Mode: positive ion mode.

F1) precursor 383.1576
84.0814 2 C5H10N+
86.0972 8 C5H12N+
116.0712 3 C5H10NO2+
120.0811 3 C8H10N+
136.0762 3 C8H10NO+
156.0809 3 C11H10N+
170.0967 14 C12H12N+
174.1285 2 C12H16N+
181.1337 2 C10H17N2O+
220.0924 3
227.1395 2 C11H19N2O3+
238.1007 2
252.1723 3 C16H23NNa+
253.0988 6
267.1492 2 C17H19N2O+
284.1279 3 C17H18NO3+
301.1195 5
309.0883 3
337.1772 2
365.1512 3
365.1923 3
383.1606 100 precursor
Result: The ion is C19H24N2NaO5+. This ion alone may not settle the call. Confidence 0.95. Elutes at 4.5 min.

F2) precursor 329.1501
86.0971 19 C5H12N+
98.9848 5
120.0812 6 C8H10N+
124.0760 5 C7H10NO+
132.1020 3
136.0758 7 C8H10NO+
136.1123 12 C9H14N+
152.1073 3
164.0708 4 C9H10NO2+
170.0602 28 C11H8NO+
170.1176 10 C9H16NO2+
181.1339 5 C10H17N2O+
182.0793 7
186.0914 3
188.0708 100 C11H10NO2+
216.0658 63 C12H10NO3+
219.1497 10
227.1398 4
265.1552 23
283.1097 4
283.1444 51 C17H19N2O2+
329.1493 71 precursor
Result: C18H21N2O4+; most likely C18H20N2O4 as [M+H]+. No structure assigned. Confidence 0.98. Elutes at 4.5 min.

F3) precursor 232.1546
86.0970 100 C5H12N+
132.1021 35 C6H14NO2+
186.1490 49 C10H20NO2+
232.1545 3 precursor
Result: The ion is C11H22NO4+. Likely class: Carboxylic acids and derivatives. Confidence 1.00. Elutes at 4.6 min.

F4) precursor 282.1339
84.0450 6 C4H6NO+
85.0290 6 C4H5O2+
107.0860 17 C8H11+
109.1016 3
111.0445 3
130.0501 3
135.0807 2
152.0708 4
152.1071 6 C9H14NO+
153.0912 3
162.1279 2
170.0813 13 C8H12NO3+
180.0657 19 C9H10NO3+
190.1228 18 C12H16NO+
208.1335 4
218.1178 37 C13H16NO2+
236.1283 100 C13H18NO3+
264.1232 11 C14H18NO4+
282.1337 27 precursor
Result: C14H20NO5+; most likely C14H19NO5 as [M+H]+. No structure assigned. Likely class: Carboxylic acids and derivatives. Confidence 0.76. Elutes at 4.6 min.

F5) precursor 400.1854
84.0813 4 C5H10N+
86.0970 14 C5H12N+
128.1073 4 C7H14NO+
132.1020 3 C6H14NO2+
138.0913 3 C8H12NO+
140.0320 20 C4H7NNaO3+
156.1021 9 C8H14NO2+
207.1116 11 C9H16N2NaO2+
209.1293 3
213.1240 3 C10H17N2O3+
227.1185 4 C14H15N2O+
235.1057 5 C10H16N2NaO3+
241.1174 6
253.1161 64 C10H18N2NaO4+
255.1125 4 C15H15N2O2+
255.1348 5
255.1707 9 C13H23N2O3+
283.1662 3
301.1177 3
336.1941 3 C17H26N3O4+
354.1953 8
400.1844 100 precursor
Result: C19H27N3NaO5+; most likely C19H27N3O5 as [M+Na]+. No structure assigned. Confidence 0.93. Elutes at 4.6 min.

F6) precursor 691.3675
86.0971 100 C5H12N+
116.0710 34 C5H10NO2+
120.0811 59 C8H10N+
155.1179 19 C8H15N2O+
183.1131 39 C9H15N2O2+
201.1237 91 C9H17N2O3+
207.1129 61 C11H15N2O2+
229.1187 42 C10H17N2O4+
233.1651 15 C14H21N2O+
235.1079 40 C12H15N2O3+
275.1754 20 C16H23N2O2+
298.1401 63 C13H20N3O5+
303.1706 20 C17H23N2O3+
316.1505 21 C13H22N3O6+
348.1925 18 C18H26N3O4+
417.2132 15
445.2088 29
463.2169 16
530.2979 12
548.3092 29 C27H42N5O7+
558.2941 16 C28H40N5O7+
576.3026 37 C28H42N5O8+
Result: C33H51N6O10+; most likely C33H50N6O10 as [M+H]+. No structure assigned. Likely class: Polypeptides. Confidence 0.97. Elutes at 4.6 min.

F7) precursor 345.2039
86.0971 100 C5H12N+
100.0398 9 C4H6NO2+
101.0238 6 C4H5O3+
114.0554 4
132.1021 17 C6H14NO2+
159.0589 2
163.0728 9
168.1021 20 C9H14NO2+
170.1178 2
177.0885 6
182.1178 5
186.0777 3
186.1127 60 C9H16NO3+
207.0992 2
214.1076 30 C10H16NO4+
228.1232 5
261.1266 3
282.1701 3
300.2020 3
304.1157 14
Result: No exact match. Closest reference: 2-(3-carboxypropanoylamino)-3-methylpentanoic acid, CCC(C)C(NC(=O)CCC(=O)O)C(=O)O ([M+H]+ 232.1179), shifted by +113.0841 (+C6H11NO). Likely C16H28N2O6, observed as [M+H]+. Reads as a leucine or isoleucine residue added. The formula is firmer than the structure. Elutes at 4.6 min.

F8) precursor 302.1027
84.0450 2
115.0545 7 C9H7+
117.0702 86 C9H9+
120.0810 6 C8H10N+
130.0500 9 C5H8NO3+
145.0649 14 C10H9O+
173.0598 100 C11H9O2+
210.0912 2
256.0966 4
261.1599 6
Result: The ion is C16H16NO5+. Confidence 0.94. Elutes at 4.6 min.

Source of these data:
Species: Alteromonas
Mass spectrometer: Q Exactive
Preparation in this study: Culture extracts, PPL solid-phase extraction, with or without acidification to pH 2; Q Exactive DDA-MS/MS, native ESI with or without post-column iron addition.
Medium: iron-supplemented medium
Genotype: wild type
Extract: PPL SPE, not acidified
Title: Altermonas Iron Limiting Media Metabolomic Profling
